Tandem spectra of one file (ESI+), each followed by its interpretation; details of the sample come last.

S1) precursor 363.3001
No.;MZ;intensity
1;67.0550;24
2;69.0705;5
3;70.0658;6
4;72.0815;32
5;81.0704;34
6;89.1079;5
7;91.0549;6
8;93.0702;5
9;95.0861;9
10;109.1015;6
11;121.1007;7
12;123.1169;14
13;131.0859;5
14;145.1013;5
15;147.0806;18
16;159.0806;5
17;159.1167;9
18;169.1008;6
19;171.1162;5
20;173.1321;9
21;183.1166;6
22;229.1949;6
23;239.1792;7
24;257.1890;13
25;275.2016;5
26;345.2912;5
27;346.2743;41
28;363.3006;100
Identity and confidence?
C22H39N2O2+; most likely C22H38N2O2 as [M+H]+. No structure assigned. Estimated probability 0.77. Retention 4.4 min.
Assigned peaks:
  m/z 67.0550 C5H7+
  m/z 69.0705 C5H9+
  m/z 70.0658 C4H8N+
  m/z 72.0815 C4H10N+
  m/z 81.0704 C6H9+
  m/z 89.1079 C4H13N2+
  m/z 91.0549 C7H7+
  m/z 93.0702 C7H9+
  m/z 95.0861 C7H11+
  m/z 109.1015 C8H13+
  m/z 121.1007 C9H13+
  m/z 123.1169 C9H15+
  m/z 131.0859 C10H11+
  m/z 145.1013 C11H13+
  m/z 147.0806 C10H11O+
  m/z 159.0806 C11H11O+
  m/z 159.1167 C12H15+
  m/z 169.1008 C13H13+
  m/z 171.1162 C13H15+
  m/z 173.1321 C13H17+
  m/z 183.1166 C14H15+
  m/z 229.1949 C17H25+
  m/z 275.2016 C18H27O2+ (C4H12N2 lost)
  m/z 345.2912 C22H37N2O+ (H2O lost)
  m/z 346.2743 C22H36NO2+ (NH3 lost)
  m/z 363.3006 C22H39N2O2+ (precursor)

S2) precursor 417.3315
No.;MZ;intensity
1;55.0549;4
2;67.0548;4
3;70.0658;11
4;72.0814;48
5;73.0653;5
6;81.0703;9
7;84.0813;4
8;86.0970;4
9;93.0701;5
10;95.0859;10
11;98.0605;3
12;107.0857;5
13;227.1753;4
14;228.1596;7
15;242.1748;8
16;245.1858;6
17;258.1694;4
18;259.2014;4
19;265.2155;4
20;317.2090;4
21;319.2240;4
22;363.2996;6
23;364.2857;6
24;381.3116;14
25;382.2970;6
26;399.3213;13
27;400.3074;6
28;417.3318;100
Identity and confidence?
The ion is C22H45N2O5+. Estimated probability 0.99. Retention 3.8 min.
Assigned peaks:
  m/z 55.0549 C4H7+
  m/z 67.0548 C5H7+
  m/z 70.0658 C4H8N+
  m/z 72.0814 C4H10N+
  m/z 73.0653 C4H9O+
  m/z 81.0703 C6H9+
  m/z 84.0813 C5H10N+
  m/z 86.0970 C5H12N+
  m/z 93.0701 C7H9+
  m/z 95.0859 C7H11+
  m/z 98.0605 C5H8NO+
  m/z 107.0857 C8H11+
  m/z 227.1753 C12H23N2O2+
  m/z 228.1596 C12H22NO3+
  m/z 242.1748 C13H24NO3+
  m/z 245.1858 C12H25N2O3+
  m/z 258.1694 C13H24NO4+
  m/z 259.2014 C13H27N2O3+
  m/z 317.2090 C15H29N2O5+
  m/z 319.2240 C15H31N2O5+ (C7H14 lost)
  m/z 363.2996 C22H39N2O2+ (3 H2O lost)
  m/z 364.2857 C22H38NO3+ (2 H2O + NH3 lost)
  m/z 381.3116 C22H41N2O3+ (2 H2O lost)
  m/z 382.2970 C22H40NO4+ (H2O + NH3 lost)
  m/z 399.3213 C22H43N2O4+ (H2O lost)
  m/z 400.3074 C22H42NO5+ (NH3 lost)
  m/z 417.3318 C22H45N2O5+ (precursor)

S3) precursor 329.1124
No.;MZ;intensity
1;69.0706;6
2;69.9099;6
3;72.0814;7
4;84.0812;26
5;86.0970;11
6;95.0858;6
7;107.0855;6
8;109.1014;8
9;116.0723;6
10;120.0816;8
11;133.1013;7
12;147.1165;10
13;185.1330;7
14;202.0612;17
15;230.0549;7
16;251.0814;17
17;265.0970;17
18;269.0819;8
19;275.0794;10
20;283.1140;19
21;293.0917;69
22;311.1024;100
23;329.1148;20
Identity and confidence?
Best ion formula, uncertain: C17H17N2O5+. Estimated probability 0.76. Retention 3.8 min.
Assigned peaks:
  m/z 69.0706 C5H9+
  m/z 72.0814 C4H10N+
  m/z 84.0812 C5H10N+
  m/z 95.0858 C7H11+
  m/z 107.0855 C8H11+
  m/z 120.0816 C8H10N+
  m/z 133.1013 C10H13+
  m/z 185.1330 C14H17+
  m/z 251.0814 C15H11N2O2+ (C2H6O3 lost)
  m/z 265.0970 C16H13N2O2+ (CH2O2 + H2O lost)
  m/z 269.0819 C16H13O4+ (CH4N2O lost)
  m/z 275.0794 C14H13NO5+•
  m/z 293.0917 C17H13N2O3+ (2 H2O lost)
  m/z 311.1024 C17H15N2O4+ (H2O lost)
  m/z 329.1148 C17H17N2O5+ (precursor)

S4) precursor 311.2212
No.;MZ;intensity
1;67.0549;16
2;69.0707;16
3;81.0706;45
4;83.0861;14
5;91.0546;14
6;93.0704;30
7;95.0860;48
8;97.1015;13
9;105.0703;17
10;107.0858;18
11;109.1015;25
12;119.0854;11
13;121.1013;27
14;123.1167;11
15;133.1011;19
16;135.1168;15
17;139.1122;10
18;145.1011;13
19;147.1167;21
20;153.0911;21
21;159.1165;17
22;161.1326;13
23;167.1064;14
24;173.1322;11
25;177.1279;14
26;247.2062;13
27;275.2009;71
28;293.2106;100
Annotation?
The ion is C18H31O4+. Likely class: Fatty Acyls. Estimated probability 1.00. Retention 4.3 min.
Assigned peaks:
  m/z 67.0549 C5H7+
  m/z 69.0707 C5H9+
  m/z 81.0706 C6H9+
  m/z 83.0861 C6H11+
  m/z 91.0546 C7H7+
  m/z 93.0704 C7H9+
  m/z 95.0860 C7H11+
  m/z 97.1015 C7H13+
  m/z 105.0703 C8H9+
  m/z 107.0858 C8H11+
  m/z 109.1015 C8H13+
  m/z 119.0854 C9H11+
  m/z 121.1013 C9H13+
  m/z 123.1167 C9H15+
  m/z 133.1011 C10H13+
  m/z 135.1168 C10H15+
  m/z 139.1122 C9H15O+
  m/z 145.1011 C11H13+
  m/z 147.1167 C11H15+
  m/z 153.0911 C9H13O2+
  m/z 159.1165 C12H15+
  m/z 161.1326 C12H17+
  m/z 167.1064 C10H15O2+
  m/z 177.1279 C12H17O+
  m/z 247.2062 C17H27O+ (CH2O2 + H2O lost)
  m/z 275.2009 C18H27O2+ (2 H2O lost)
  m/z 293.2106 C18H29O3+ (H2O lost)

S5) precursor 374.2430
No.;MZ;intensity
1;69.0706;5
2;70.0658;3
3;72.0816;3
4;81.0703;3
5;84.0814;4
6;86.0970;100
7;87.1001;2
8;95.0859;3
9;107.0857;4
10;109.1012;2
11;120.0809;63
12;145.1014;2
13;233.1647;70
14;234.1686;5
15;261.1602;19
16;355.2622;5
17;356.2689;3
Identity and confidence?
The ion is C21H32N3O3+. Estimated probability 0.93. Retention 3.9 min.
Assigned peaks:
  m/z 69.0706 C5H9+
  m/z 86.0970 C5H12N+
  m/z 107.0857 C8H11+
  m/z 120.0809 C8H10N+
  m/z 233.1647 C14H21N2O+
  m/z 261.1602 C15H21N2O2+

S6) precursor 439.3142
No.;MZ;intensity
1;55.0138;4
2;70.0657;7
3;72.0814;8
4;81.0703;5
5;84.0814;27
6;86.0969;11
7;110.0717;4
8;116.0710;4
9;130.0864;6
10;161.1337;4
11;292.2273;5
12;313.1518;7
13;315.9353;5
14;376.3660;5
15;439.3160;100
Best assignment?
The ion is C22H44N2NaO5+. This ion alone may not settle the call. Estimated probability 0.97. Retention 3.8 min.
Assigned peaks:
  m/z 70.0657 C4H8N+
  m/z 72.0814 C4H10N+
  m/z 81.0703 C6H9+
  m/z 84.0814 C5H10N+
  m/z 86.0969 C5H12N+
  m/z 116.0710 C5H10NO2+
  m/z 130.0864 C6H12NO2+
  m/z 161.1337 C12H17+
  m/z 439.3160 C22H44N2NaO5+ (precursor)

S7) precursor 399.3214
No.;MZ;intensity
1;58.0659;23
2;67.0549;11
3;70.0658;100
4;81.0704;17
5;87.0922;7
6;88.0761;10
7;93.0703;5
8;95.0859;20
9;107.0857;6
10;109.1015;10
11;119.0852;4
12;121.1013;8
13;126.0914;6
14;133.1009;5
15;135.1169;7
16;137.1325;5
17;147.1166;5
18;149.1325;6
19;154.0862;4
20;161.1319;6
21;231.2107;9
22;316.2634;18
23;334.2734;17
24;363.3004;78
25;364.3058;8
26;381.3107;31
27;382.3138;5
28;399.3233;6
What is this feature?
C22H43N2O4+; most likely C22H42N2O4 as [M+H]+. No structure assigned. Estimated probability 0.92. Retention 4.5 min.
Assigned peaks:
  m/z 58.0659 C3H8N+
  m/z 67.0549 C5H7+
  m/z 70.0658 C4H8N+
  m/z 81.0704 C6H9+
  m/z 87.0922 C4H11N2+
  m/z 88.0761 C4H10NO+
  m/z 93.0703 C7H9+
  m/z 95.0859 C7H11+
  m/z 107.0857 C8H11+
  m/z 109.1015 C8H13+
  m/z 119.0852 C9H11+
  m/z 121.1013 C9H13+
  m/z 126.0914 C7H12NO+
  m/z 133.1009 C10H13+
  m/z 135.1169 C10H15+
  m/z 137.1325 C10H17+
  m/z 147.1166 C11H15+
  m/z 149.1325 C11H17+
  m/z 154.0862 C8H12NO2+
  m/z 161.1319 C12H17+
  m/z 316.2634 C21H34NO+ (CH9NO3 lost)
  m/z 334.2734 C21H36NO2+ (CH7NO2 lost)
  m/z 363.3004 C22H39N2O2+ (2 H2O lost)
  m/z 381.3107 C22H41N2O3+ (H2O lost)
  m/z 399.3233 C22H43N2O4+ (precursor)

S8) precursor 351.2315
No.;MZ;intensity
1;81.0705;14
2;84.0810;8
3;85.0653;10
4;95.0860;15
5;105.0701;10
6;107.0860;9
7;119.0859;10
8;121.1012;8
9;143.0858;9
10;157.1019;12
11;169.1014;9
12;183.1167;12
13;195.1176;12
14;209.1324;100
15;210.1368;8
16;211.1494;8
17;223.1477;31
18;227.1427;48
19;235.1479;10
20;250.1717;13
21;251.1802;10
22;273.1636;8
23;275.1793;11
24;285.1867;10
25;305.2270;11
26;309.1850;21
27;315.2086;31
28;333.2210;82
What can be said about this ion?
Best ion formula, uncertain: C24H31O2+. Estimated probability 0.73. Retention 4.0 min.
Assigned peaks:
  m/z 81.0705 C6H9+
  m/z 85.0653 C5H9O+
  m/z 95.0860 C7H11+
  m/z 105.0701 C8H9+
  m/z 107.0860 C8H11+
  m/z 119.0859 C9H11+
  m/z 121.1012 C9H13+
  m/z 143.0858 C11H11+
  m/z 157.1019 C12H13+
  m/z 169.1014 C13H13+
  m/z 183.1167 C14H15+
  m/z 195.1176 C15H15+
  m/z 209.1324 C16H17+
  m/z 211.1494 C16H19+
  m/z 223.1477 C17H19+
  m/z 227.1427 C16H19O+
  m/z 235.1479 C18H19+
  m/z 250.1717 C19H22+•
  m/z 251.1802 C19H23+
  m/z 273.1636 C21H21+ (C3H10O2 lost)
  m/z 275.1793 C21H23+ (C3H8O2 lost)
  m/z 285.1867 C19H25O2+ (C5H6 lost)
  m/z 305.2270 C23H29+ (CH2O2 lost)
  m/z 309.1850 C21H25O2+ (C3H6 lost)
  m/z 333.2210 C24H29O+ (H2O lost)

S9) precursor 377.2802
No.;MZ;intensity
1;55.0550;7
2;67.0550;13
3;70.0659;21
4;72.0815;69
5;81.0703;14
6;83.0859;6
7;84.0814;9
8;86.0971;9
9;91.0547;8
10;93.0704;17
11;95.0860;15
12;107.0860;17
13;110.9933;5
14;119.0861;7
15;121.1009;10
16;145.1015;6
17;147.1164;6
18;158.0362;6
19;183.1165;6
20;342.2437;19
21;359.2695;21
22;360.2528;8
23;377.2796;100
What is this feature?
The ion is C22H37N2O3+. Estimated probability 0.98. Retention 4.2 min.
Assigned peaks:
  m/z 55.0550 C4H7+
  m/z 67.0550 C5H7+
  m/z 70.0659 C4H8N+
  m/z 72.0815 C4H10N+
  m/z 81.0703 C6H9+
  m/z 83.0859 C6H11+
  m/z 84.0814 C5H10N+
  m/z 86.0971 C5H12N+
  m/z 91.0547 C7H7+
  m/z 93.0704 C7H9+
  m/z 95.0860 C7H11+
  m/z 107.0860 C8H11+
  m/z 119.0861 C9H11+
  m/z 121.1009 C9H13+
  m/z 145.1015 C11H13+
  m/z 147.1164 C11H15+
  m/z 183.1165 C14H15+
  m/z 342.2437 C22H32NO2+ (H2O + NH3 lost)
  m/z 359.2695 C22H35N2O2+ (H2O lost)
  m/z 360.2528 C22H34NO3+ (NH3 lost)
  m/z 377.2796 C22H37N2O3+ (precursor)

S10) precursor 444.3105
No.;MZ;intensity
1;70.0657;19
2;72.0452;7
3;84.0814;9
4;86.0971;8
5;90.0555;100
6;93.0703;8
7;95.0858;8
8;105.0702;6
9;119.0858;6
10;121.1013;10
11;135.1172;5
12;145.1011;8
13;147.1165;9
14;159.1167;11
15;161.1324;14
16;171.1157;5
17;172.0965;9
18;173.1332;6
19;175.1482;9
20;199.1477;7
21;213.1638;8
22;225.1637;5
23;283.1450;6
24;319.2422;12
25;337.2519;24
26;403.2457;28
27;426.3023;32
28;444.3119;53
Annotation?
The ion is C27H42NO4+. Likely class: Steroids and steroid derivatives. Estimated probability 1.00. Retention 4.2 min.
Assigned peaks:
  m/z 70.0657 C4H8N+
  m/z 72.0452 C3H6NO+
  m/z 84.0814 C5H10N+
  m/z 86.0971 C5H12N+
  m/z 90.0555 C3H8NO2+
  m/z 93.0703 C7H9+
  m/z 95.0858 C7H11+
  m/z 105.0702 C8H9+
  m/z 119.0858 C9H11+
  m/z 121.1013 C9H13+
  m/z 135.1172 C10H15+
  m/z 145.1011 C11H13+
  m/z 147.1165 C11H15+
  m/z 159.1167 C12H15+
  m/z 161.1324 C12H17+
  m/z 172.0965 C8H14NO3+
  m/z 173.1332 C13H17+
  m/z 175.1482 C13H19+
  m/z 199.1477 C15H19+
  m/z 213.1638 C16H21+
  m/z 225.1637 C17H21+
  m/z 319.2422 C24H31+
  m/z 337.2519 C24H33O+
  m/z 426.3023 C27H40NO3+ (H2O lost)
  m/z 444.3119 C27H42NO4+ (precursor)

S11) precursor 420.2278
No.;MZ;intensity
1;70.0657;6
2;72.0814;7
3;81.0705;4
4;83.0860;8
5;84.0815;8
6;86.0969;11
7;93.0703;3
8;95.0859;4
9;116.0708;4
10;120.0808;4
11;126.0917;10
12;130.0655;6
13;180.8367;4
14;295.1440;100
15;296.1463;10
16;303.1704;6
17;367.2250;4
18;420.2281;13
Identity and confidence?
Best ion formula, uncertain: C25H30N3O3+. Estimated probability 0.71. Retention 3.8 min.
Assigned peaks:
  m/z 70.0657 C4H8N+
  m/z 72.0814 C4H10N+
  m/z 83.0860 C6H11+
  m/z 84.0815 C5H10N+
  m/z 86.0969 C5H12N+
  m/z 116.0708 C5H10NO2+
  m/z 126.0917 C7H12NO+
  m/z 130.0655 C9H8N+
  m/z 295.1440 C18H19N2O2+
  m/z 303.1704 C17H23N2O3+
  m/z 420.2281 C25H30N3O3+ (precursor)

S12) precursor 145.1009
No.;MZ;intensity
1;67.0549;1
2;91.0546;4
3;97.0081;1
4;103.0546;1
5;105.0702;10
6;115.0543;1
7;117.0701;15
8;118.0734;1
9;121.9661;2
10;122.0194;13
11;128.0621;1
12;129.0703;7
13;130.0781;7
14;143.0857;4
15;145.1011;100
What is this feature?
The ion is C11H13+. Estimated probability 1.00. Retention 4.5 min.
Assigned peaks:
  m/z 67.0549 C5H7+ (C6H6 lost)
  m/z 91.0546 C7H7+ (C4H6 lost)
  m/z 103.0546 C8H7+ (C3H6 lost)
  m/z 105.0702 C8H9+ (C3H4 lost)
  m/z 115.0543 C9H7+ (C2H6 lost)
  m/z 117.0701 C9H9+ (C2H4 lost)
  m/z 129.0703 C10H9+ (CH4 lost)
  m/z 130.0781 C10H10+•
  m/z 145.1011 C11H13+ (precursor)
Possible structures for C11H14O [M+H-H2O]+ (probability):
  0.04 4-methyl-1,2,3,4-tetrahydronaphthalen-1-ol, CC1CCC(O)c2ccccc21
  0.04 1-methyl-3,4-dihydro-2H-naphthalen-1-ol, CC1(O)CCCc2ccccc21
  0.03 2,2-dimethyl-1,3-dihydroinden-1-ol, CC1(C)Cc2ccccc2C1O
  0.89 not listed

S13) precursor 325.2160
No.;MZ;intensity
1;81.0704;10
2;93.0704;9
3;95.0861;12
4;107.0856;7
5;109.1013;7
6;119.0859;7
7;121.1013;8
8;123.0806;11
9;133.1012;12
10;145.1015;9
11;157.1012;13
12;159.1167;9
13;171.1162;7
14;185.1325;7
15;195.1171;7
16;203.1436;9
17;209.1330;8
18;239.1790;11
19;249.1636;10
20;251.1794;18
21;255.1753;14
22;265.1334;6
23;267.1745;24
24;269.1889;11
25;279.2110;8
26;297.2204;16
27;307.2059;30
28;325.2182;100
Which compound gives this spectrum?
The ion is C22H29O2+. Estimated probability 1.00. Retention 4.3 min.
Assigned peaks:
  m/z 81.0704 C6H9+
  m/z 93.0704 C7H9+
  m/z 95.0861 C7H11+
  m/z 107.0856 C8H11+
  m/z 109.1013 C8H13+
  m/z 119.0859 C9H11+
  m/z 121.1013 C9H13+
  m/z 123.0806 C8H11O+
  m/z 133.1012 C10H13+
  m/z 145.1015 C11H13+
  m/z 157.1012 C12H13+
  m/z 159.1167 C12H15+
  m/z 171.1162 C13H15+
  m/z 185.1325 C14H17+
  m/z 195.1171 C15H15+
  m/z 203.1436 C14H19O+
  m/z 209.1330 C16H17+
  m/z 239.1790 C18H23+ (C4H6O2 lost)
  m/z 249.1636 C19H21+ (C3H8O2 lost)
  m/z 251.1794 C19H23+ (C3H6O2 lost)
  m/z 255.1753 C18H23O+ (C4H6O lost)
  m/z 267.1745 C19H23O+ (C3H6O lost)
  m/z 279.2110 C21H27+ (CH2O2 lost)
  m/z 307.2059 C22H27O+ (H2O lost)
  m/z 325.2182 C22H29O2+ (precursor)

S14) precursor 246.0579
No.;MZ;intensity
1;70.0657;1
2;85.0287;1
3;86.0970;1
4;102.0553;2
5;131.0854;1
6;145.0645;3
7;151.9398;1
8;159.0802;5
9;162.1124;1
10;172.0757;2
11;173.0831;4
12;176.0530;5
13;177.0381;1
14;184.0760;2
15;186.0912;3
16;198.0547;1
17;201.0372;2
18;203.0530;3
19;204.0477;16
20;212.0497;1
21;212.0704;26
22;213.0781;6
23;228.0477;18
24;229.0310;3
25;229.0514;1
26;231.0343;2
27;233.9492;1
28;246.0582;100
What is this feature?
C13H12NO2S+; most likely C13H11NO2S as [M+H]+. No structure assigned. Estimated probability 0.99. Retention 3.9 min.
Assigned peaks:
  m/z 85.0287 C4H5O2+
  m/z 145.0645 C10H9O+
  m/z 159.0802 C11H11O+ (C2HNOS lost)
  m/z 172.0757 C11H10NO+ (C2H2OS lost)
  m/z 173.0831 C11H11NO+•
  m/z 176.0530 C10H10NS+ (C3H2O2 lost)
  m/z 184.0760 C12H10NO+ (CH2OS lost)
  m/z 186.0912 C12H12NO+ (COS lost)
  m/z 198.0547 C12H8NO2+ (CH4S lost)
  m/z 201.0372 C12H9OS+ (CH3NO lost)
  m/z 203.0530 C12H11OS+ (HNCO lost)
  m/z 204.0477 C11H10NOS+ (C2H2O lost)
  m/z 212.0704 C13H10NO2+ (H2S lost)
  m/z 213.0781 C13H11NO2+•
  m/z 228.0477 C13H10NOS+ (H2O lost)
  m/z 246.0582 C13H12NO2S+ (precursor)

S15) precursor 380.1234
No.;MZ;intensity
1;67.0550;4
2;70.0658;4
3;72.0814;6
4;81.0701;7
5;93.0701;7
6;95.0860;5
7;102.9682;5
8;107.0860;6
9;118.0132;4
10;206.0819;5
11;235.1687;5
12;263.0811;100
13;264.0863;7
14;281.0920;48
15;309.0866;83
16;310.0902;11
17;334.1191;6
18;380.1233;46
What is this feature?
C20H18N3O5+; most likely C20H17N3O5 as [M+H]+. No structure assigned. Estimated probability 0.96. Retention 4.4 min.
Assigned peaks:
  m/z 67.0550 C5H7+
  m/z 70.0658 C4H8N+
  m/z 72.0814 C4H10N+
  m/z 81.0701 C6H9+
  m/z 93.0701 C7H9+
  m/z 95.0860 C7H11+
  m/z 107.0860 C8H11+
  m/z 118.0132 C3H4NO4+
  m/z 206.0819 C11H12NO3+
  m/z 263.0811 C16H11N2O2+
  m/z 281.0920 C16H13N2O3+ (C4H5NO2 lost)
  m/z 309.0866 C17H13N2O4+ (C3H5NO lost)
  m/z 334.1191 C19H16N3O3+ (CH2O2 lost)
  m/z 380.1233 C20H18N3O5+ (precursor)
Possible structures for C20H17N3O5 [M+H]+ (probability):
  0.20 CC(NC(=O)c1cc2c([nH]c3ccccc32)c(-c2ccc(CO)o2)n1)C(=O)O (in silico)
  0.80 not listed

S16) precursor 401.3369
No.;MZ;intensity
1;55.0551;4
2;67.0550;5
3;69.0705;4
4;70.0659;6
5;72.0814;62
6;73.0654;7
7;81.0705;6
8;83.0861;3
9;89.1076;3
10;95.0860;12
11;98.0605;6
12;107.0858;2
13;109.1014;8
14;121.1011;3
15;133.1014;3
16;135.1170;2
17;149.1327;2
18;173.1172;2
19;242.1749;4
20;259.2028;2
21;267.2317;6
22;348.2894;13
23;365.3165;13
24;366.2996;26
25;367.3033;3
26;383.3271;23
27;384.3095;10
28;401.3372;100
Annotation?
C22H45N2O4+; most likely C22H44N2O4 as [M+H]+. No structure assigned. Estimated probability 0.97. Retention 4.2 min.
Assigned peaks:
  m/z 55.0551 C4H7+
  m/z 67.0550 C5H7+
  m/z 69.0705 C5H9+
  m/z 70.0659 C4H8N+
  m/z 72.0814 C4H10N+
  m/z 73.0654 C4H9O+
  m/z 81.0705 C6H9+
  m/z 83.0861 C6H11+
  m/z 89.1076 C4H13N2+
  m/z 95.0860 C7H11+
  m/z 98.0605 C5H8NO+
  m/z 109.1014 C8H13+
  m/z 121.1011 C9H13+
  m/z 133.1014 C10H13+
  m/z 242.1749 C13H24NO3+
  m/z 267.2317 C17H31O2+
  m/z 348.2894 C22H38NO2+ (2 H2O + NH3 lost)
  m/z 365.3165 C22H41N2O2+ (2 H2O lost)
  m/z 366.2996 C22H40NO3+ (H2O + NH3 lost)
  m/z 383.3271 C22H43N2O3+ (H2O lost)
  m/z 401.3372 C22H45N2O4+ (precursor)

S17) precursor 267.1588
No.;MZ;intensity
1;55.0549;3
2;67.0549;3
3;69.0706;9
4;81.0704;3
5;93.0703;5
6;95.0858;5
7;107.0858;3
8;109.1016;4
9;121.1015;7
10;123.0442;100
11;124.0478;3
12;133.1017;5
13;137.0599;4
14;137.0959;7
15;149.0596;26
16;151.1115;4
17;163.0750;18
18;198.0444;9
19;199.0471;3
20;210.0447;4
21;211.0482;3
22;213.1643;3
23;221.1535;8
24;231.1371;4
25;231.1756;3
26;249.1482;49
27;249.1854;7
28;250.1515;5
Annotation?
The ion is C15H23O4+. Estimated probability 1.00. Retention 4.4 min.
Assigned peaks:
  m/z 69.0706 C5H9+
  m/z 93.0703 C7H9+
  m/z 95.0858 C7H11+
  m/z 121.1015 C9H13+
  m/z 123.0442 C7H7O2+
  m/z 133.1017 C10H13+
  m/z 137.0599 C8H9O2+
  m/z 137.0959 C9H13O+
  m/z 149.0596 C9H9O2+
  m/z 163.0750 C10H11O2+
  m/z 221.1535 C14H21O2+ (CH2O2 lost)
  m/z 249.1482 C15H21O3+ (H2O lost)

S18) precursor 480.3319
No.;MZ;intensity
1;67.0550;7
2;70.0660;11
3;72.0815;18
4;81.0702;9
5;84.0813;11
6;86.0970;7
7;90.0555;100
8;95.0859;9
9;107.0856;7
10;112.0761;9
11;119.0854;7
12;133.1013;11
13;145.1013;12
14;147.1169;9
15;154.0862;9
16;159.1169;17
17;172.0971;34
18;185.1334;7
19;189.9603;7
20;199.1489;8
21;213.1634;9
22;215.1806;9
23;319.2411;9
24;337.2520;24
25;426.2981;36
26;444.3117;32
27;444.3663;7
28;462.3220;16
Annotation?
C27H46NO6+; most likely C27H45NO6 as [M+H]+. No structure assigned. Likely class: Steroids and steroid derivatives. Estimated probability 0.88. Retention 4.1 min.
Assigned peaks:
  m/z 67.0550 C5H7+
  m/z 70.0660 C4H8N+
  m/z 72.0815 C4H10N+
  m/z 81.0702 C6H9+
  m/z 84.0813 C5H10N+
  m/z 86.0970 C5H12N+
  m/z 90.0555 C3H8NO2+
  m/z 95.0859 C7H11+
  m/z 107.0856 C8H11+
  m/z 112.0761 C6H10NO+
  m/z 119.0854 C9H11+
  m/z 133.1013 C10H13+
  m/z 145.1013 C11H13+
  m/z 147.1169 C11H15+
  m/z 154.0862 C8H12NO2+
  m/z 159.1169 C12H15+
  m/z 172.0971 C8H14NO3+
  m/z 185.1334 C14H17+
  m/z 199.1489 C15H19+
  m/z 213.1634 C16H21+
  m/z 215.1806 C16H23+
  m/z 337.2520 C24H33O+
  m/z 426.2981 C24H42O6+•
  m/z 444.3117 C27H42NO4+ (2 H2O lost)
  m/z 462.3220 C27H44NO5+ (H2O lost)

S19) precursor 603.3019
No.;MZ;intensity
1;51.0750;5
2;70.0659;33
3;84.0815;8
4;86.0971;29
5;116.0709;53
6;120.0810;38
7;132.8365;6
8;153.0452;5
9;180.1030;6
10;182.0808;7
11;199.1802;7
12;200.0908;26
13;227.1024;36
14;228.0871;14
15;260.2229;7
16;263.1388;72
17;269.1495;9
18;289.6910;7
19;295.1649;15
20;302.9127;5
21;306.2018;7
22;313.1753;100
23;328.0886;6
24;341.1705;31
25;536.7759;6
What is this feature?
C30H43N4O9+; most likely C30H42N4O9 as [M+H]+. No structure assigned. Estimated probability 0.91. Retention 4.1 min.
Assigned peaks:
  m/z 70.0659 C4H8N+
  m/z 84.0815 C5H10N+
  m/z 86.0971 C5H12N+
  m/z 116.0709 C5H10NO2+
  m/z 120.0810 C8H10N+
  m/z 180.1030 C10H14NO2+
  m/z 182.0808 C9H12NO3+
  m/z 199.1802 C11H23N2O+
  m/z 200.0908 C7H12N4O3+•
  m/z 227.1024 C10H15N2O4+
  m/z 228.0871 C10H14NO5+
  m/z 260.2229 C14H30NO3+
  m/z 263.1388 C14H19N2O3+
  m/z 269.1495 C13H21N2O4+
  m/z 295.1649 C15H23N2O4+
  m/z 306.2018 C13H28N3O5+
  m/z 313.1753 C15H25N2O5+
  m/z 341.1705 C16H25N2O6+

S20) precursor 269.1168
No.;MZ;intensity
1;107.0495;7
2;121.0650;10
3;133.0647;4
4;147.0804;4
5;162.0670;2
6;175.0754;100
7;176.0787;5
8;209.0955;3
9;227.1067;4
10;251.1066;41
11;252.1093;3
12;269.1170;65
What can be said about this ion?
The ion is C17H17O3+. Estimated probability 1.00. Retention 4.1 min.
Assigned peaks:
  m/z 107.0495 C7H7O+
  m/z 121.0650 C8H9O+
  m/z 133.0647 C9H9O+
  m/z 175.0754 C11H11O2+ (C6H6O lost)
  m/z 251.1066 C17H15O2+ (H2O lost)
  m/z 269.1170 C17H17O3+ (precursor)

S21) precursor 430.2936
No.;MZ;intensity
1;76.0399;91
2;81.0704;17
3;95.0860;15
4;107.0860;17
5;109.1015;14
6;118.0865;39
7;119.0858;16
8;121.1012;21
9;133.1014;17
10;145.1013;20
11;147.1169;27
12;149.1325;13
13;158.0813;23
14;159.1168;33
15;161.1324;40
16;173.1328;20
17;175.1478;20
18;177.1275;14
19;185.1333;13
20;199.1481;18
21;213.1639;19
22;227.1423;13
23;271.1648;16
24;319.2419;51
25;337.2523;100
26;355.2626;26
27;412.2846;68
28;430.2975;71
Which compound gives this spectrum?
The ion is C26H40NO4+. Likely class: Steroids and steroid derivatives. Estimated probability 1.00. Retention 4.1 min.
Assigned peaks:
  m/z 76.0399 C2H6NO2+
  m/z 81.0704 C6H9+
  m/z 95.0860 C7H11+
  m/z 107.0860 C8H11+
  m/z 109.1015 C8H13+
  m/z 118.0865 C5H12NO2+
  m/z 119.0858 C9H11+
  m/z 121.1012 C9H13+
  m/z 133.1014 C10H13+
  m/z 145.1013 C11H13+
  m/z 147.1169 C11H15+
  m/z 149.1325 C11H17+
  m/z 158.0813 C7H12NO3+
  m/z 159.1168 C12H15+
  m/z 161.1324 C12H17+
  m/z 173.1328 C13H17+
  m/z 175.1478 C13H19+
  m/z 177.1275 C12H17O+
  m/z 185.1333 C14H17+
  m/z 199.1481 C15H19+
  m/z 213.1639 C16H21+
  m/z 319.2419 C24H31+
  m/z 337.2523 C24H33O+ (C2H7NO3 lost)
  m/z 355.2626 C24H35O2+ (C2H5NO2 lost)
  m/z 412.2846 C26H38NO3+ (H2O lost)
  m/z 430.2975 C26H40NO4+ (precursor)

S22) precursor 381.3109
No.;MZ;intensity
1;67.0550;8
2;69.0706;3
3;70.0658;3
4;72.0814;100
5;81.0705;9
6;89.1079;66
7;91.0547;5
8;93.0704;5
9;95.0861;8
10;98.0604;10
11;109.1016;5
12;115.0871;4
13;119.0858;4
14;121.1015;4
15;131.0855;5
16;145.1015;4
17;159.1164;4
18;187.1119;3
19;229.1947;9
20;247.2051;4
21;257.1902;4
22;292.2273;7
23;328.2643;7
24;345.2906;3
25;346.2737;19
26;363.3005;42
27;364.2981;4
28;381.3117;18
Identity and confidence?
The ion is C22H41N2O3+. Estimated probability 1.00. Retention 4.1 min.
Assigned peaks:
  m/z 67.0550 C5H7+
  m/z 72.0814 C4H10N+
  m/z 81.0705 C6H9+
  m/z 89.1079 C4H13N2+
  m/z 91.0547 C7H7+
  m/z 93.0704 C7H9+
  m/z 95.0861 C7H11+
  m/z 98.0604 C5H8NO+
  m/z 109.1016 C8H13+
  m/z 115.0871 C5H11N2O+
  m/z 121.1015 C9H13+
  m/z 131.0855 C10H11+
  m/z 159.1164 C12H15+
  m/z 292.2273 C18H30NO2+ (C4H11NO lost)
  m/z 328.2643 C22H34NO+ (2 H2O + NH3 lost)
  m/z 346.2737 C22H36NO2+ (H2O + NH3 lost)
  m/z 363.3005 C22H39N2O2+ (H2O lost)
  m/z 381.3117 C22H41N2O3+ (precursor)

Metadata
Organism or sample type: Rattus norvegicus
MS platform: Q Exactive
Study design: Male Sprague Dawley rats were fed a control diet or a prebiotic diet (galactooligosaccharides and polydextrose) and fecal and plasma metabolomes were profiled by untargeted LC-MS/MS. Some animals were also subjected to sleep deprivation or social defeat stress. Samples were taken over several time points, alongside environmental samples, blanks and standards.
Sample: time: time point 1; method: C18 reverse phase, positive mode, Q Exactive; treatment: control diet; extract: methanol-water methanol-water (1:1); latitude and longitude as deposited: 42.06 N, 87.67 W; material: feces; strain: Sprague Dawley
Title: ONR Primary - Stool and Plasma
Keywords: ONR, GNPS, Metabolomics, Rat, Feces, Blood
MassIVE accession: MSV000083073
